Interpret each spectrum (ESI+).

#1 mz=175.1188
175.1192: 100 (C6H15N4O2+ (precursor))
158.0936: 9
157.1078: 2
130.0954: 11
116.0711: 12 (C5H10NO2+ (*CCCC(N)C(=O)O))
114.0967: 2
112.0860: 2 (C5H10N3+ (loss of CH5NO2))
100.0116: 2
72.0787: 1
71.0484: 2 (C4H7O+ (loss of C2H8N4O))
70.0655: 51 (C4H8N+ (loss of C2H7N3O2))
60.0574: 12
ID: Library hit: Arginine; C6H14N4O2; [M+H]+; C(=O)(O)C(N)CCCNC(=N)N. Class: Organic acids and derivatives / Carboxylic acids and derivatives. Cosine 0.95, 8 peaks. Eluted at 1.5 min.

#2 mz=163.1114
163.1121: 100 (C11H15O+ (precursor))
135.0806: 34 (C9H11O+ (loss of C2H4))
120.0564: 4
107.0492: 79 (C7H7O+ (loss of C4H8))
105.0338: 22 (C7H5O+ (loss of C4H10))
91.0553: 2
79.0519: 8
77.0464: 7
77.0376: 4 (C6H5+ (loss of C5H10O))
55.0610: 4
ID: Ion formula C11H15O+; adduct and structure open. Confidence 0.91. Eluted at 1.6 min.

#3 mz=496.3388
496.3384: 100 (C24H51NO7P+ (precursor))
494.7614: 1
478.3271: 10 (C24H49NO6P+ (loss of H2O))
419.2569: 1
313.2722: 1 (C19H37O3+ (loss of C5H14NO4P))
258.1081: 1
184.0727: 23 (C5H15NO4P+)
124.9997: 1 (C2H6O4P+)
104.1070: 5 (C5H14NO+)
86.0966: 1
ID: Lipid: LPC 16:0 (C24H50NO7P, [M+H]+). Branching and the place of the chain on the backbone are not determined. Eluted at 1.7 min.

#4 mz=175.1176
175.1184: 100 (C6H15N4O2+ (precursor))
158.9400: 1
158.0924: 10 (C6H12N3O2+ (loss of NH3))
157.1066: 1
140.0773: 1
130.0971: 9 (C5H12N3O+ (loss of CH3NO))
116.0704: 13 (C5H10NO2+ (*CCCC(N)C(=O)O))
114.9939: 1
114.1109: 2
112.0881: 3
72.0803: 1 (C4H10N+ (loss of C2H5N3O2))
71.0502: 2
70.0671: 41
60.0585: 9
ID: Putatively Arginine (C6H14N4O2, [M+H]+): N=C(N)NCCCC(N)C(=O)O. Belongs to Organic acids and derivatives / Carboxylic acids and derivatives. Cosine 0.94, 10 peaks. Eluted at 2.3 min.

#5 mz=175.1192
175.1186: 100 (C6H15N4O2+ (precursor))
158.0912: 10 (C6H12N3O2+ (loss of NH3))
157.1085: 1
130.0971: 9 (C5H12N3O+ (loss of CH3NO))
116.0706: 12 (C5H10NO2+ (*CCCC(N)C(=O)O))
112.0894: 2
72.0820: 1
71.0523: 2
70.0669: 43
60.0594: 7
ID: Neutral formula C6H14N4O2 ([M+H]+); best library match Arginine, SMILES N=C(N)NCCCC(N)C(=O)O. Class: Carboxylic acids and derivatives. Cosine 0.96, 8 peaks. Eluted at 2.5 min.

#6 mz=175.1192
175.1190: 100 (C6H15N4O2+ (precursor))
158.1393: 1
158.0915: 11 (C6H12N3O2+ (loss of NH3))
157.1085: 2 (C6H13N4O+ (loss of H2O))
130.0969: 10 (C5H12N3O+ (loss of CH3NO))
116.0697: 13 (C5H10NO2+ (*CCCC(N)C(=O)O))
114.1037: 1
112.0877: 2 (C5H10N3+ (loss of CH5NO2))
72.0822: 2
71.0515: 2
70.0670: 41
60.0585: 9
ID: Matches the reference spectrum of Arginine. Formula C6H14N4O2, ion [M+H]+, structure N=C(N)NCCCC(N)C(=O)O. Class: Organic acids and derivatives / Carboxylic acids and derivatives. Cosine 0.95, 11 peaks. Eluted at 2.9 min.

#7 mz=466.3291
466.3280: 100 (C23H49NO6P+ (precursor))
448.3170: 14 (C23H47NO5P+ (loss of H2O))
423.2856: 1 (C21H44O6P+ (loss of C2H5N))
392.2911: 3 (C20H43NO4P+ (loss of C3H6O2))
312.3254: 15 (C20H42NO+ (loss of C3H7O5P))
294.3149: 27 (C20H40N+ (loss of C3H9O6P))
155.0092: 1
ID: Ion C23H49NO6P+, likely [M+H]+ of C23H48NO6P; structure open. Likely class: Glycerophospholipids. Confidence 0.98. Eluted at 2.9 min.

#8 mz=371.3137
371.3131: 100 (C22H43O4+ (precursor))
354.3407: 26
353.4032: 11
353.3875: 25
326.3259: 8
315.3066: 20
268.9785: 8
259.1889: 20 (C14H27O4+ (loss of C8H16))
241.1785: 19 (C14H25O3+ (loss of C8H18O))
147.0642: 25 (C6H11O4+)
129.0551: 49 (C6H9O3+)
111.0432: 25 (C6H7O2+)
101.0612: 12
59.0623: 14
ID: Ion formula C22H43O4+; adduct and structure open. Confidence 0.98. Eluted at 3.8 min.

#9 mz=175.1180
175.1178: 100 (C6H15N4O2+ (precursor))
158.0917: 8 (C6H12N3O2+ (loss of NH3))
157.1113: 3
130.0994: 6
116.0703: 15 (C5H10NO2+ (*CCCC(N)C(=O)O))
115.0857: 2 (C5H11N2O+ (loss of CH4N2O))
114.1051: 3
112.0887: 3
72.0805: 1 (C4H10N+ (loss of C2H5N3O2))
71.0491: 1 (C4H7O+ (loss of C2H8N4O))
70.0663: 54
68.0538: 2
60.0581: 10
ID: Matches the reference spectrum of Arginine. Formula C6H14N4O2, ion [M+H]+, structure N=C(N)NCCCC(N)C(=O)O. Class: Organic acids and derivatives > Carboxylic acids and derivatives. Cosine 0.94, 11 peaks. Eluted at 4.6 min.

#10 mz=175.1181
175.1187: 100 (C6H15N4O2+ (precursor))
158.0910: 10
157.1070: 2
130.0974: 11 (C5H12N3O+ (loss of CH3NO))
116.0698: 15 (C5H10NO2+ (*CCCC(N)C(=O)O))
112.0857: 2 (C5H10N3+ (loss of CH5NO2))
72.0818: 1
71.0518: 1
70.0672: 48
60.0582: 9
ID: [M+H]+, C6H14N4O2, N=C(N)NCCCC(N)C(=O)O, Arginine [level 2]. Class: Organic acids and derivatives / Carboxylic acids and derivatives. Eluted at 6.0 min.

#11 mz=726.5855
726.5840: 100 (C42H80NO8+ (precursor))
585.5157: 2
564.5340: 10 (C36H70NO3+ (loss of C6H10O5))
548.5402: 4 (C36H70NO2+ (loss of C6H10O6))
546.5217: 25 (C36H68NO2+ (loss of C6H12O6))
534.5249: 4 (C35H68NO2+ (loss of C7H12O6))
363.2788: 1
362.2779: 2
361.2769: 1
300.2903: 1 (C18H38NO2+)
282.2808: 1
264.2684: 13 (C18H34N+)
252.2696: 2 (C17H34N+)
236.2356: 1 (C16H30N+)
ID: hexosylceramide; HexCer 18:1;O2/18:1; C42H79NO8; [M+H]+. Eluted at 6.6 min.

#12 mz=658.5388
658.5391: 100 (C41H72NO5+ (precursor))
641.5132: 47 (C41H69O5+ (loss of NH3))
623.5259: 7 (C41H69NO3+•)
623.5011: 15 (C41H67O4+ (loss of H2O + NH3))
623.4717: 10
361.2885: 12 (C27H37+)
361.2700: 14
339.2880: 16 (C21H39O3+)
339.2620: 3
337.2715: 69 (C21H37O3+)
287.2456: 10
269.2300: 15
173.1388: 4
149.1369: 3
ID: Level 3: DG 18:2_20:4 | C41H68O5 | [M+NH4]+. Eluted at 7.2 min.

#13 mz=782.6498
782.6448: 47 (C46H88NO8+ (precursor))
764.6375: 100 (C46H86NO7+ (loss of H2O))
620.5923: 7
602.5852: 46 (C40H76NO2+ (loss of C6H12O6))
586.5898: 2
584.5743: 15 (C40H74NO+ (loss of C6H14O7))
572.5762: 2
280.2613: 3
264.2688: 6 (C18H34N+)
262.2530: 21 (C18H32N+)
ID: Ion C46H88NO8+, likely [M+H]+ of C46H87NO8; structure open. Likely class: Sphingolipids. Confidence 0.97. Eluted at 7.4 min.

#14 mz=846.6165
846.6237: 64 (C46H89NO10P+ (precursor))
829.6948: 5
788.6678: 23
788.6056: 4
667.6450: 5
661.6122: 100 (C43H81O4+ (loss of C3H8NO6P))
184.0741: 4
ID: Level 3: PS 40:1 | C46H88NO10P | [M+H]+. Sum composition; the individual chains are not resolved. Eluted at 7.7 min.

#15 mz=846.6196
846.6153: 71 (C46H89NO10P+ (precursor))
829.6910: 17
811.6868: 3
788.6693: 2
788.6215: 10
684.6434: 3
667.6428: 16
666.6403: 2
661.6100: 100 (C43H81O4+ (loss of C3H8NO6P))
649.6314: 9
184.0732: 3
ID: Level 3: PS 40:1 | C46H88NO10P | [M+H]+. Eluted at 7.9 min.

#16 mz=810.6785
810.6717: 64 (C48H92NO8+ (precursor))
792.6672: 100 (C48H90NO7+ (loss of H2O))
648.6268: 8
630.6153: 54
614.6206: 3
612.6049: 18 (C42H78NO+ (loss of C6H14O7))
600.6067: 3
280.2618: 2 (C18H34NO+)
264.2681: 10
262.2523: 16 (C18H32N+)
ID: C48H91NO8, [M+H]+: HexCer 42:2;O2 or an isomer (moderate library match). Sum composition; the individual chains are not resolved. Compound class: hexosylceramide. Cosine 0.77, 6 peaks. Eluted at 8.0 min.

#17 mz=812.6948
812.6919: 74 (C48H94NO8+ (precursor))
794.6774: 15
650.6431: 100 (C42H84NO3+ (loss of C6H10O5))
632.6328: 57 (C42H82NO2+ (loss of C6H12O6))
614.6180: 3
284.2941: 2
ID: Ion C48H94NO8+, likely [M+H]+ of C48H93NO8; structure open. Likely class: Sphingolipids. Confidence 0.98. Eluted at 8.1 min.

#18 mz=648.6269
648.6262: 100 (C42H82NO3+ (precursor))
646.5623: 1
630.6150: 32 (C42H80NO2+ (loss of H2O))
630.5530: 1
618.6136: 9 (C41H80NO2+ (loss of CH2O))
384.3821: 2 (C24H50NO2+)
282.2784: 4 (C18H36NO+)
264.2680: 31 (C18H34N+)
252.2680: 7 (C17H34N+)
ID: Head-group and chain ions give ceramide: Cer 18:1;O2/24:1, C42H81NO3, [M+H]+. Eluted at 8.2 min.

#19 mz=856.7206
715.6468: 9 (C43H87O7+ (loss of C7H11NO2))
694.6672: 100 (C44H88NO4+ (loss of C6H10O5))
676.6584: 56 (C44H86NO3+ (loss of C6H12O6))
658.6595: 2
384.3839: 2
310.3095: 2
184.0726: 8
ID: Lipid HexCer 44:0;O4 (C50H99NO10, [M+H-H2O]+); chains and positions are not fixed. Confidence 0.98. Eluted at 8.5 min.

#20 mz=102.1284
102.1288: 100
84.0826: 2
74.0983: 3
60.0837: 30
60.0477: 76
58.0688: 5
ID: No annotation. Eluted at 8.6 min.

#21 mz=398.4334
398.4349: 96 (C26H56NO+ (precursor))
328.3560: 28 (C21H46NO+ (loss of C5H10))
310.3466: 6 (C21H44N+ (loss of C5H12O))
300.3268: 100 (C19H42NO+ (loss of C7H14))
282.3158: 19 (C19H40N+ (loss of C7H16O))
ID: Ion formula C26H56NO+; adduct and structure open. Confidence 1.00. Eluted at 9.2 min.

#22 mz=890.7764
890.7740: 100 (C55H104NO7+ (precursor))
873.7487: 13 (C55H101O7+ (loss of NH3))
855.7401: 100 (C55H99O6+ (loss of H2O + NH3))
837.7262: 5 (C55H97O5+ (loss of 2 H2O + NH3))
617.5093: 3
603.5327: 8 (C39H71O4+)
601.5177: 35 (C39H69O4+)
599.5041: 19
591.4945: 6 (C37H67O5+)
577.5131: 9
575.5014: 28 (C37H67O4+)
573.4872: 35 (C37H65O4+)
564.6063: 3
261.2217: 3
ID: Ion C55H104NO7+, likely [M+NH4]+ of C55H100O7; structure open. Likely class: Glycerolipids. Confidence 0.98. Eluted at 9.2 min.

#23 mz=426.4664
426.4652: 100 (C28H60NO+ (precursor))
382.4403: 1 (C26H56N+ (loss of C2H4O))
356.3875: 22 (C23H50NO+ (loss of C5H10))
340.3921: 4 (C23H50N+ (loss of C5H10O))
339.3845: 5
338.3774: 36 (C23H48N+ (loss of C5H12O))
324.3593: 1
ID: Ion formula C28H60NO+; adduct and structure open. Likely class: Organonitrogen compounds. Confidence 0.98. Eluted at 9.4 min.

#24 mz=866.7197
866.7202: 100 (C55H96NO6+ (precursor))
849.6942: 11 (C55H93O6+ (loss of NH3))
807.5895: 1
623.4908: 1
599.5012: 15 (C39H67O4+)
597.4871: 4 (C39H65O4+)
595.4734: 5 (C39H63O4+)
593.5134: 1 (C37H69O5+)
573.4859: 2 (C37H65O4+)
571.4678: 8 (C37H63O4+)
569.4547: 12 (C37H61O4+)
547.4687: 3 (C35H63O4+)
545.4553: 7 (C35H61O4+)
337.2730: 1 (C21H37O3+)
ID: Lipid: TG 52:7 (C55H92O6, [M+NH4]+). Eluted at 9.6 min.

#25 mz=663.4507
663.4473: 100 (C42H64O4P+ (precursor))
646.6495: 4
628.6267: 2
607.3878: 41 (C38H56O4P+ (loss of C4H8))
605.6323: 2
576.6077: 1
551.3244: 27 (C34H48O4P+ (loss of C8H16))
495.2597: 26
439.2039: 8 (C26H32O4P+)
383.1385: 4 (C22H24O4P+)
366.3754: 1
ID: [M+H]+, C42H63O4P, CC(C)(C)c1ccc(OP(=O)(Oc2ccc(C(C)(C)C)cc2C(C)(C)C)Oc2ccc(C(C)(C)C)cc2C(C)(C)C)c(C(C)(C)C)c1, Tris(2,4-di-tert-butylphenyl)phosphate [level 2]. Belongs to Organic phosphoric acids and derivatives. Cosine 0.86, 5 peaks. Eluted at 9.8 min.

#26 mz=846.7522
846.7502: 79 (C53H100NO6+ (precursor))
844.0497: 8
829.7243: 48 (C53H97O6+ (loss of NH3))
811.7164: 7 (C53H95O5+ (loss of H2O + NH3))
603.5305: 13 (C39H71O4+)
601.5149: 61 (C39H69O4+)
575.4997: 100 (C37H67O4+)
573.4838: 82 (C37H65O4+)
549.4841: 81 (C35H65O4+)
547.4684: 83 (C35H63O4+)
311.2574: 5 (C19H35O3+)
265.2515: 5 (C18H33O+)
263.2361: 11 (C18H31O+)
237.2205: 6 (C16H29O+)
ID: Level 3: TG 50:3 | C53H96O6 | [M+NH4]+. Eluted at 10.1 min.

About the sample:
Sample origin: Mus musculus
Material: dorsal root ganglia
Time: 16 weeks of age
Treatment: high-fat diet plus streptozotocin
Strain: C57BL/6
Data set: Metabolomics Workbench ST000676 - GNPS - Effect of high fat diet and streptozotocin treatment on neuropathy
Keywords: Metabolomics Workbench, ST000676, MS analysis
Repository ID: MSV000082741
